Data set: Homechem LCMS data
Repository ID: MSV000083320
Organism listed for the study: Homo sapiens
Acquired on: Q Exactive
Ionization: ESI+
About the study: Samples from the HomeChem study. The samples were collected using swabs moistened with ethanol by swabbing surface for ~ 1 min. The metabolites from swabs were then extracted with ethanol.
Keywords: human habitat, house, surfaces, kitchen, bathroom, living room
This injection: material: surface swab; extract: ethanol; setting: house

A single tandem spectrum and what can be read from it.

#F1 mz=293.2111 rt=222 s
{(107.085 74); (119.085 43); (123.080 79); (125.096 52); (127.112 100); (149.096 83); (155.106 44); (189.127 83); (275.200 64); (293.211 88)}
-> Composition C18H29O3+; not identified further. Possibly formed in the source.
Peak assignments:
107.085 = C8H11+
119.085 = C9H11+
123.080 = C8H11O+
127.112 = C8H15O+
149.096 = C10H13O+
155.106 = C9H15O2+
189.127 = C13H17O+
275.200 = C18H27O2+ loss of H2O
293.211 = C18H29O3+ precursor
